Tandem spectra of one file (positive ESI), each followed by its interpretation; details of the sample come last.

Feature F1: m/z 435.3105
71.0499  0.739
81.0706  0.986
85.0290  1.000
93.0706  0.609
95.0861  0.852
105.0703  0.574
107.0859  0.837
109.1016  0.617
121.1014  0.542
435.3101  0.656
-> The ion is C26H43O5+. Confidence 0.98. Collision energy 27.5.
Peak formulas, by exact mass: 71.0499 = C4H7O+; 81.0706 = C6H9+; 85.0290 = C4H5O2+; 93.0706 = C7H9+; 95.0861 = C7H11+; 105.0703 = C8H9+; 107.0859 = C8H11+; 109.1016 = C8H13+; 121.1014 = C9H13+; 435.3101 = precursor

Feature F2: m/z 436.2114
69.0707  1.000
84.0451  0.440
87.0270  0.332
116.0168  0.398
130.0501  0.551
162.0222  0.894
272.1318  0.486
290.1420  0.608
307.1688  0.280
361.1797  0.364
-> C18H34N3O7S+; most likely C18H33N3O7S as [M+H]+. No structure assigned. Confidence 0.97. Collision energy 27.5.
Peak formulas, by exact mass: 69.0707 = C5H9+; 84.0451 = C4H6NO+; 87.0270 = C4H7S+; 116.0168 = C4H6NOS+; 130.0501 = C5H8NO3+; 162.0222 = C5H8NO3S+; 272.1318 = C13H22NO3S+ (loss of C5H12N2O4); 290.1420 = C13H24NO4S+ (loss of C5H10N2O3); 307.1688 = C13H27N2O4S+ (loss of C5H7NO3); 361.1797 = C16H29N2O5S+ (loss of C2H5NO2)

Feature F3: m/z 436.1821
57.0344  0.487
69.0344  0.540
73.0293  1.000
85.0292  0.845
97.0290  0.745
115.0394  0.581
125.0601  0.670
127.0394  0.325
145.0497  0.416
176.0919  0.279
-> The ion is C18H30NO11+. Likely class: Organooxygen compounds. Confidence 1.00. Collision energy 27.5.
Peak formulas, by exact mass: 57.0344 = C3H5O+; 69.0344 = C4H5O+; 73.0293 = C3H5O2+; 85.0292 = C4H5O2+; 97.0290 = C5H5O2+; 115.0394 = C5H7O3+; 125.0601 = C7H9O2+; 127.0394 = C6H7O3+; 145.0497 = C6H9O4+; 176.0919 = C7H14NO4+

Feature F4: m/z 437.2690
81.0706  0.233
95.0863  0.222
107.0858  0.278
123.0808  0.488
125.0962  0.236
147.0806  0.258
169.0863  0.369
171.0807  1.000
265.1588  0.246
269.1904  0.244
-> Tentative composition C28H37O4+. Confidence 0.80. Collision energy 27.5.
Peak formulas, by exact mass: 81.0706 = C6H9+; 95.0863 = C7H11+; 107.0858 = C8H11+; 123.0808 = C8H11O+; 125.0962 = C8H13O+; 147.0806 = C10H11O+; 169.0863 = C9H13O3+; 171.0807 = C12H11O+; 265.1588 = C19H21O+ (loss of C9H16O3); 269.1904 = C19H25O+ (loss of C9H12O3)

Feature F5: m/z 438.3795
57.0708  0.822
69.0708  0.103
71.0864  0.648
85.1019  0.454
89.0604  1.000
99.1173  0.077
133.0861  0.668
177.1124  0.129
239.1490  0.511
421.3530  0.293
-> C23H52NO6+; most likely C23H48O6 as [M+NH4]+. No structure assigned. Confidence 0.98. Collision energy 27.5.
Chance of each structure for C23H48O6 [M+NH4]+: 2-[2-[2-[2-(2-tridecoxyethoxy)ethoxy]ethoxy]ethoxy]ethanol, CCCCCCCCCCCCCOCCOCCOCCOCCOCCO: 30%; other: 70%
Peak formulas, by exact mass: 57.0708 = C4H9+; 69.0708 = C5H9+; 71.0864 = C5H11+; 85.1019 = C6H13+; 99.1173 = C7H15+; 239.1490 = C10H23O6+ (loss of C13H29N); 421.3530 = C23H49O6+ (loss of NH3)

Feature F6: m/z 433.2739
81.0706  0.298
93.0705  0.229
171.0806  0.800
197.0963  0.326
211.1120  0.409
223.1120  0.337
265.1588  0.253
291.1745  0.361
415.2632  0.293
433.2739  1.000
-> Tentative composition C29H37O3+. Confidence 0.83. Collision energy 27.5.
Peak formulas, by exact mass: 81.0706 = C6H9+; 93.0705 = C7H9+; 171.0806 = C12H11O+; 197.0963 = C14H13O+; 211.1120 = C15H15O+; 223.1120 = C16H15O+; 265.1588 = C19H21O+ (loss of C10H16O2); 291.1745 = C21H23O+ (loss of C8H14O2); 415.2632 = C29H35O2+ (loss of H2O); 433.2739 = precursor

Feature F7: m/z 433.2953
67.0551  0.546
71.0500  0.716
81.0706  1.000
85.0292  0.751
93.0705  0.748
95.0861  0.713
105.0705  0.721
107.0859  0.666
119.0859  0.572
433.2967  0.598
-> The ion is best explained as C26H41O5+. Collision energy 27.5.
Peak formulas, by exact mass: 67.0551 = C5H7+; 71.0500 = C4H7O+; 81.0706 = C6H9+; 85.0292 = C4H5O2+; 93.0705 = C7H9+; 95.0861 = C7H11+; 105.0705 = C8H9+; 107.0859 = C8H11+; 119.0859 = C9H11+; 433.2967 = precursor

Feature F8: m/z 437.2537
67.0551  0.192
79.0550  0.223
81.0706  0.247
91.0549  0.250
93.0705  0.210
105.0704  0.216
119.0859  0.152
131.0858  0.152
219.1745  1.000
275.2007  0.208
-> The ion is C24H37O7+. Confidence 0.93. Collision energy 27.5.
Peak formulas, by exact mass: 67.0551 = C5H7+; 79.0550 = C6H7+; 81.0706 = C6H9+; 91.0549 = C7H7+; 93.0705 = C7H9+; 105.0704 = C8H9+; 119.0859 = C9H11+; 131.0858 = C10H11+; 219.1745 = C15H23O+; 275.2007 = C18H27O2+ (loss of C6H10O5)

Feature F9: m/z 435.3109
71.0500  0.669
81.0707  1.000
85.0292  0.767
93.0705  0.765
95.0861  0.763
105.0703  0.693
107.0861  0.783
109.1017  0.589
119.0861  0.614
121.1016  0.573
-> Tentative composition C26H43O5+. Confidence 0.78. Collision energy 27.5.
Peak formulas, by exact mass: 71.0500 = C4H7O+; 81.0707 = C6H9+; 85.0292 = C4H5O2+; 93.0705 = C7H9+; 95.0861 = C7H11+; 105.0703 = C8H9+; 107.0861 = C8H11+; 109.1017 = C8H13+; 119.0861 = C9H11+; 121.1016 = C9H13+

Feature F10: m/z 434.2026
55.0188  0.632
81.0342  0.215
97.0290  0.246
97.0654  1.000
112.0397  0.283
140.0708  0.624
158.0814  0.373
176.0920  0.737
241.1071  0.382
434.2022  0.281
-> The ion is C19H32NO10+. Confidence 0.95. Collision energy 27.5.
Peak formulas, by exact mass: 55.0188 = C3H3O+; 81.0342 = C5H5O+; 97.0290 = C5H5O2+; 97.0654 = C6H9O+; 112.0397 = C5H6NO2+; 140.0708 = C7H10NO2+; 158.0814 = C7H12NO3+; 176.0920 = C7H14NO4+; 241.1071 = C12H17O5+ (loss of C7H15NO5); 434.2022 = precursor

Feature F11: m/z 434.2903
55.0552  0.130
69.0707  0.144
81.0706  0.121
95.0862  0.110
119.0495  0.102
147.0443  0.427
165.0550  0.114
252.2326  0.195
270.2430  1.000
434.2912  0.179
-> The ion is C25H40NO5+. Confidence 1.00. Collision energy 27.5.
Peak formulas, by exact mass: 55.0552 = C4H7+; 69.0707 = C5H9+; 81.0706 = C6H9+; 95.0862 = C7H11+; 119.0495 = C8H7O+; 147.0443 = C9H7O2+; 165.0550 = C9H9O3+; 252.2326 = C16H30NO+ (loss of C9H10O4); 270.2430 = C16H32NO2+ (loss of C9H8O3); 434.2912 = precursor

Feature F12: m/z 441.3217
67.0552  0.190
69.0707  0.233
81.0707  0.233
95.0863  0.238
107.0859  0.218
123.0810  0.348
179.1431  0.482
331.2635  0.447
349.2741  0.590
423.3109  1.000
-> C25H45O6+; most likely C25H44O6 as [M+H]+. No structure assigned. Confidence 0.94. Collision energy 27.5.
Chance of each structure for C25H44O6 [M+H]+: 2,3-dihydroxypropyl (Z)-9,10-diacetyloctadec-9-enoate, CCCCCCCCC(C(C)=O)=C(CCCCCCCC(=O)OCC(O)CO)C(C)=O: 11%; other: 89%
Peak formulas, by exact mass: 67.0552 = C5H7+; 69.0707 = C5H9+; 81.0707 = C6H9+; 95.0863 = C7H11+; 107.0859 = C8H11+; 123.0810 = C8H11O+; 179.1431 = C12H19O+; 331.2635 = C22H35O2+ (loss of C3H10O4); 349.2741 = C22H37O3+ (loss of C3H8O3); 423.3109 = C25H43O5+ (loss of H2O)

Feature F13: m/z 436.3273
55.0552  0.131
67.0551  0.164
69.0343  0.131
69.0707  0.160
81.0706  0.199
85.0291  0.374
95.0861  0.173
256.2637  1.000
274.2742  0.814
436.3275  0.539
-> Tentative composition C22H46NO7+. Confidence 0.78. Collision energy 27.5.
Peak formulas, by exact mass: 55.0552 = C4H7+; 67.0551 = C5H7+; 69.0343 = C4H5O+; 69.0707 = C5H9+; 81.0706 = C6H9+; 85.0291 = C4H5O2+; 95.0861 = C7H11+; 256.2637 = C16H34NO+ (loss of C6H12O6); 274.2742 = C16H36NO2+ (loss of C6H10O5); 436.3275 = precursor

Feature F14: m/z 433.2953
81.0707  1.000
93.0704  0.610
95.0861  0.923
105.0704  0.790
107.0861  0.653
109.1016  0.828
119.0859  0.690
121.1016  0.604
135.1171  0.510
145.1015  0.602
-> The ion is C26H41O5+. Confidence 0.99. Collision energy 27.5.
Peak formulas, by exact mass: 81.0707 = C6H9+; 93.0704 = C7H9+; 95.0861 = C7H11+; 105.0704 = C8H9+; 107.0861 = C8H11+; 109.1016 = C8H13+; 119.0859 = C9H11+; 121.1016 = C9H13+; 135.1171 = C10H15+; 145.1015 = C11H13+

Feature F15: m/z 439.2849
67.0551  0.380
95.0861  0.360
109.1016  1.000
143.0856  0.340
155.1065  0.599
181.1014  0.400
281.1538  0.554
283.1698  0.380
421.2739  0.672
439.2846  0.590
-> The ion is C28H39O4+. Confidence 0.99. Collision energy 27.5.
Peak formulas, by exact mass: 67.0551 = C5H7+; 95.0861 = C7H11+; 109.1016 = C8H13+; 143.0856 = C11H11+; 155.1065 = C9H15O2+; 181.1014 = C14H13+; 281.1538 = C19H21O2+ (loss of C9H18O2); 283.1698 = C19H23O2+ (loss of C9H16O2); 421.2739 = C28H37O3+ (loss of H2O); 439.2846 = precursor

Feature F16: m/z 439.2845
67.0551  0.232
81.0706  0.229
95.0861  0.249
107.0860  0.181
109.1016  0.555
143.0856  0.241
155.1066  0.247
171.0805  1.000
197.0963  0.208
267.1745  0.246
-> The ion is C28H39O4+. Confidence 0.99. Collision energy 27.5.
Peak formulas, by exact mass: 67.0551 = C5H7+; 81.0706 = C6H9+; 95.0861 = C7H11+; 107.0860 = C8H11+; 109.1016 = C8H13+; 143.0856 = C11H11+; 155.1066 = C9H15O2+; 171.0805 = C12H11O+; 197.0963 = C14H13O+; 267.1745 = C19H23O+ (loss of C9H16O3)

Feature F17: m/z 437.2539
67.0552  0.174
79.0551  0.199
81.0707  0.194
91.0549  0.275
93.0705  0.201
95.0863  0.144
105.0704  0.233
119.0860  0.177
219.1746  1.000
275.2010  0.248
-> The ion is C24H37O7+. Confidence 0.93. Collision energy 27.5.
Peak formulas, by exact mass: 67.0552 = C5H7+; 79.0551 = C6H7+; 81.0707 = C6H9+; 91.0549 = C7H7+; 93.0705 = C7H9+; 95.0863 = C7H11+; 105.0704 = C8H9+; 119.0860 = C9H11+; 219.1746 = C15H23O+; 275.2010 = C18H27O2+ (loss of C6H10O5)

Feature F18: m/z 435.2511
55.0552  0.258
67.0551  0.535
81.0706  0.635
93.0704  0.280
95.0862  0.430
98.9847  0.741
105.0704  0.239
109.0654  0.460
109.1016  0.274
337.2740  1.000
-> C21H40O7P+; most likely C21H39O7P as [M+H]+. No structure assigned. Confidence 0.91. Collision energy 27.5.
Peak formulas, by exact mass: 55.0552 = C4H7+; 67.0551 = C5H7+; 81.0706 = C6H9+; 93.0704 = C7H9+; 95.0862 = C7H11+; 98.9847 = H4O4P+; 105.0704 = C8H9+; 109.0654 = C7H9O+; 109.1016 = C8H13+; 337.2740 = C21H37O3+ (loss of H3PO4)

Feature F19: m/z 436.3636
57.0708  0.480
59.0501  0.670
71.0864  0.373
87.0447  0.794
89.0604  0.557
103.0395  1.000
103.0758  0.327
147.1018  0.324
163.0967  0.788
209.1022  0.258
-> C23H50NO6+; most likely C23H46O6 as [M+NH4]+. No structure assigned. Confidence 0.93. Collision energy 27.5.
Chance of each structure for C23H46O6 [M+NH4]+: 2-[2-[2-(2-pentadecoxyethoxy)ethoxy]ethoxy]acetic acid, CCCCCCCCCCCCCCCOCCOCCOCCOCC(=O)O: 44%; other: 56%
Peak formulas, by exact mass: 57.0708 = C4H9+; 59.0501 = C3H7O+; 71.0864 = C5H11+; 87.0447 = C4H7O2+; 103.0395 = C4H7O3+; 103.0758 = C5H11O2+; 147.1018 = C7H15O3+; 163.0967 = C7H15O4+; 209.1022 = C8H17O6+

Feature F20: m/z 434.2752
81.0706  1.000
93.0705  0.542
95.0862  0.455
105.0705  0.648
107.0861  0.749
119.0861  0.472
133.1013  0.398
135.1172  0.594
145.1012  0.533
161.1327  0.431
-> The ion is C21H40NO8+. Confidence 0.99. Collision energy 27.5.
Peak formulas, by exact mass: 81.0706 = C6H9+; 93.0705 = C7H9+; 95.0862 = C7H11+; 105.0705 = C8H9+; 107.0861 = C8H11+; 119.0861 = C9H11+; 133.1013 = C10H13+; 135.1172 = C10H15+; 145.1012 = C11H13+; 161.1327 = C12H17+

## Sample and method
Organism listed for the study: Lycium chinense
Mass spectrometer: Q Exactive
Study: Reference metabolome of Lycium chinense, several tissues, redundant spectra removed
